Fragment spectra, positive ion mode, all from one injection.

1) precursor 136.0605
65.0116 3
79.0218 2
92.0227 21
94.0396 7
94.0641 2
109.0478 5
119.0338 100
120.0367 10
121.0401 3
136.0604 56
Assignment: Ion formula C5H6N5+; adduct and structure open. It comes off at 0.3 min.
Annotated peaks: m/z 92.0227 C4H2N3+ (loss of CH4N2); m/z 94.0396 C4H4N3+ (loss of CH2N2); m/z 119.0338 C5H3N4+ (loss of NH3); m/z 136.0604 C5H6N5+ precursor

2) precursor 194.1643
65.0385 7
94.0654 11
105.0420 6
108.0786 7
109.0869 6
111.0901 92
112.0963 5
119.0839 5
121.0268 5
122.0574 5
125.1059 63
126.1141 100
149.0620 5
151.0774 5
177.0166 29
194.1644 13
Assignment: Ion formula C11H20N3+; adduct and structure open. It comes off at 1.3 min.
Annotated peaks: m/z 65.0385 C5H5+; m/z 94.0654 C6H8N+; m/z 111.0901 C6H11N2+ (loss of C5H9N); m/z 119.0839 C9H11+ (loss of C2H9N3); m/z 125.1059 C7H13N2+ (loss of C4H7N); m/z 194.1644 C11H20N3+ precursor

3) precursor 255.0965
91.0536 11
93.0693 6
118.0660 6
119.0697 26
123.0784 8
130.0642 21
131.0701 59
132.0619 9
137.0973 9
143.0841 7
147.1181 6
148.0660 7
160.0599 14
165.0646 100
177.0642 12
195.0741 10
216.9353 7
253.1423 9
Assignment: Ion formula C11H15N2O5+; adduct and structure open. Class: Benzene and substituted derivatives. It comes off at 1.6 min.
Annotated peaks: m/z 91.0536 C7H7+; m/z 93.0693 C7H9+; m/z 119.0697 C5H11O3+; m/z 130.0642 C9H8N+; m/z 131.0701 C6H11O3+; m/z 160.0599 C6H10NO4+ (loss of C5H5NO); m/z 165.0646 C8H9N2O2+ (loss of C3H6O3); m/z 177.0642 C9H9N2O2+ (loss of C2H6O3); m/z 195.0741 C9H11N2O3+ (loss of C2H4O2)

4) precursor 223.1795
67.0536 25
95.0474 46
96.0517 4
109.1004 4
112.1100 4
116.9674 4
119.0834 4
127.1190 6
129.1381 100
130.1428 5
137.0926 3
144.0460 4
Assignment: C13H23N2O+; most likely C13H22N2O as [M+H]+. No structure assigned. It comes off at 1.8 min.
Annotated peaks: m/z 67.0536 C5H7+; m/z 95.0474 C6H7O+; m/z 109.1004 C8H13+; m/z 129.1381 C7H17N2+ (loss of C6H6O)
Structure candidates for C13H22N2O [M+H]+, most likely first: 0.28 Nigragillin, CC=CC=CC(=O)N1CC(C)N(C)CC1C; 0.10 1-(2,4,6-trimethylpiperazin-1-yl)hexa-2,4-dien-1-one, CC=CC=CC(=O)N1C(C)CN(C)CC1C; 0.62 something else

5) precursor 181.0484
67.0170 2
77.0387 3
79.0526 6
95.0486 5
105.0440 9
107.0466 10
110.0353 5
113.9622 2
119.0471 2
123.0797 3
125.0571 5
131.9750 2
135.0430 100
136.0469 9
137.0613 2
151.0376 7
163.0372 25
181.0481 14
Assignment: C9H9O4+; most likely C9H8O4 as [M+H]+. No structure assigned. It comes off at 2.4 min.
Annotated peaks: m/z 79.0526 C6H7+; m/z 95.0486 C6H7O+ (loss of C3H2O3); m/z 135.0430 C8H7O2+ (loss of CH2O2); m/z 151.0376 C8H7O3+ (loss of CH2O); m/z 163.0372 C9H7O3+ (loss of H2O); m/z 181.0481 C9H9O4+ precursor

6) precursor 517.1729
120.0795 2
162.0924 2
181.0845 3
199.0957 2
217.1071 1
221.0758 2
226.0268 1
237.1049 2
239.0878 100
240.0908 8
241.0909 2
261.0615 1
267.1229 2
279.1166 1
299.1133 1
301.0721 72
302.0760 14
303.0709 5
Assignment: No confident match or formula. It comes off at 2.5 min.

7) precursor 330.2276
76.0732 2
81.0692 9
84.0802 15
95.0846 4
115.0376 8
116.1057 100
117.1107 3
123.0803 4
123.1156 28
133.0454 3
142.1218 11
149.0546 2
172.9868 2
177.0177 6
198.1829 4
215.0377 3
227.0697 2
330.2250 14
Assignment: C17H32NO5+; most likely C17H31NO5 as [M+H]+. No structure assigned. Class: Fatty Acyls. It comes off at 2.6 min.
Annotated peaks: m/z 81.0692 C6H9+; m/z 84.0802 C5H10N+; m/z 95.0846 C7H11+; m/z 115.0376 C5H7O3+; m/z 116.1057 C6H14NO+; m/z 123.1156 C9H15+; m/z 142.1218 C8H16NO+; m/z 198.1829 C12H24NO+; m/z 330.2250 C17H32NO5+ precursor
Structure candidates for C17H31NO5 [M+H]+, most likely first: 0.09 COCCN1C(C)(C)CC(OC(=O)CCCC(=O)O)CC1(C)C (in silico); 0.06 COCCN1C(C)(C)CC(OC(=O)CCC(=O)OC)CC1(C)C (in silico); 0.85 something else

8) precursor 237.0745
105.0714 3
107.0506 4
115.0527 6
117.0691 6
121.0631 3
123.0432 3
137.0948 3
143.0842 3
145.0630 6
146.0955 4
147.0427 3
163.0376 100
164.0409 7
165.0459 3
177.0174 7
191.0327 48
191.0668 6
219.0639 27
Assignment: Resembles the [M+H]+ spectrum of Talacoumarin A (COc1cc(O)c2oc(=O)c(CC(C)O)cc2c1, m/z 251.0914); the precursor differs by -CH2. 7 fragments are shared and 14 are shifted. Formula C12H12O5, [M+H]+. The link is tentative. It comes off at 2.6 min.
Annotated peaks: m/z 115.0527 C9H7+; m/z 117.0691 C9H9+; m/z 121.0631 C8H9O+; m/z 145.0630 C10H9O+ (loss of C2H4O4); m/z 147.0427 C9H7O2+ (loss of C3H6O3); m/z 163.0376 C9H7O3+ (loss of C3H6O2); m/z 177.0174 C9H5O4+ (loss of C3H8O); m/z 191.0327 C10H7O4+ (loss of C2H6O); m/z 219.0639 C12H11O4+ (loss of H2O)

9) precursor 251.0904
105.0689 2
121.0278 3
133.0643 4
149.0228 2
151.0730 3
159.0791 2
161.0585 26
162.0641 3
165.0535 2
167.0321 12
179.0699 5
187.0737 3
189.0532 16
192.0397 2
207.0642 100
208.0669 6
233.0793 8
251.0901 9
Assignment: C13H15O5+; most likely C13H14O5 as [M+H]+. No structure assigned. Class: Benzopyrans. It comes off at 2.7 min.
Annotated peaks: m/z 133.0643 C9H9O+; m/z 161.0585 C10H9O2+ (loss of C3H6O3); m/z 167.0321 C8H7O4+ (loss of C5H8O); m/z 179.0699 C10H11O3+ (loss of C3H4O2); m/z 189.0532 C11H9O3+ (loss of C2H6O2); m/z 207.0642 C11H11O4+ (loss of C2H4O); m/z 233.0793 C13H13O4+ (loss of H2O); m/z 251.0901 C13H15O5+ precursor
Structure candidates for C13H14O5 [M+H]+, most likely first: 0.24 2-(2'-hydroxypropyl)-5-methyl-7,8-dihydroxy-chromone, Cc1cc(O)c(O)c2oc(CC(C)O)cc(=O)c12; 0.76 something else

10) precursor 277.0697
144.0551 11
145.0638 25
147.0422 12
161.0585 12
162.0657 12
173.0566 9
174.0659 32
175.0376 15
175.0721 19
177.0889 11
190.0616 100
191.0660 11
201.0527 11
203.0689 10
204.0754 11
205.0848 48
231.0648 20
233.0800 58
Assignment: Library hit: COc1cc(O)c2c(c1)C1(OC2=O)C(=O)C(=O)CC1C; C14H12O6; [M+H]+. A positional isomer or stereoisomer could give the same spectrum. It comes off at 2.8 min.
Annotated peaks: m/z 144.0551 C10H8O+•; m/z 145.0638 C10H9O+; m/z 147.0422 C9H7O2+; m/z 161.0585 C10H9O2+; m/z 162.0657 C10H10O2+•; m/z 174.0659 C11H10O2+•; m/z 175.0376 C10H7O3+; m/z 177.0889 C11H13O2+ (loss of C3O4); m/z 190.0616 C11H10O3+•; m/z 201.0527 C12H9O3+ (loss of C2H4O3); m/z 203.0689 C12H11O3+ (loss of C2H2O3); m/z 204.0754 C12H12O3+•; m/z 205.0848 C12H13O3+ (loss of C2O3); m/z 231.0648 C13H11O4+ (loss of CH2O2); m/z 233.0800 C13H13O4+ (loss of CO2)

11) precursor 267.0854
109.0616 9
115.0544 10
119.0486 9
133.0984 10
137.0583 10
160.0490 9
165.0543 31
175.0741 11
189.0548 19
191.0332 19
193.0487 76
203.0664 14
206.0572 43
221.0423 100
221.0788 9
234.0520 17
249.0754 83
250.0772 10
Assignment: C13H15O6+; most likely C13H14O6 as [M+H]+. No structure assigned. It comes off at 2.8 min.
Annotated peaks: m/z 115.0544 C9H7+; m/z 119.0486 C8H7O+; m/z 137.0583 C8H9O2+; m/z 165.0543 C9H9O3+; m/z 175.0741 C11H11O2+ (loss of C2H4O4); m/z 191.0332 C10H7O4+ (loss of C3H8O2); m/z 193.0487 C10H9O4+ (loss of C3H6O2); m/z 206.0572 C11H10O4+•; m/z 221.0423 C11H9O5+ (loss of C2H6O); m/z 221.0788 C12H13O4+ (loss of CH2O2); m/z 234.0520 C12H10O5+•; m/z 249.0754 C13H13O5+ (loss of H2O)
Structure candidates for C13H14O6 [M+H]+, most likely first: 0.09 COc1cc(O)c2oc(=O)c(CC(C)O)cc2c1O (in silico); 0.04 Botryosphaerin A, COc1cc2cc(CC(C)O)oc(=O)c2c(O)c1O; 0.87 something else

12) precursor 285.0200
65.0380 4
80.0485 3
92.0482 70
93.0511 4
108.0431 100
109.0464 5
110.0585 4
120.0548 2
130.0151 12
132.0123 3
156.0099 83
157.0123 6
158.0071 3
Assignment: [M+H]+ of Sulfachloropyridazine (C10H9ClN4O2S); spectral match. Nc1ccc(S(=O)(=O)Nc2ccc(Cl)nn2)cc1. Belongs to Benzene and substituted derivatives. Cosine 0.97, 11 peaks. It comes off at 2.8 min.
Annotated peaks: m/z 65.0380 C5H5+; m/z 80.0485 C5H6N+; m/z 92.0482 C6H6N+; m/z 108.0431 C6H6NO+; m/z 110.0585 C6H8NO+; m/z 120.0548 C6H6N3+; m/z 130.0151 C4H5ClN3+; m/z 156.0099 C6H6NO2S+

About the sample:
Source: Talaromyces pinophilus
Mass spectrometer: impact HD
Preparation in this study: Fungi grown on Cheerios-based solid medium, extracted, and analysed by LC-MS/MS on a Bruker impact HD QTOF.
This injection: material: fungal culture extract; medium: Cheerios-based medium
Dataset: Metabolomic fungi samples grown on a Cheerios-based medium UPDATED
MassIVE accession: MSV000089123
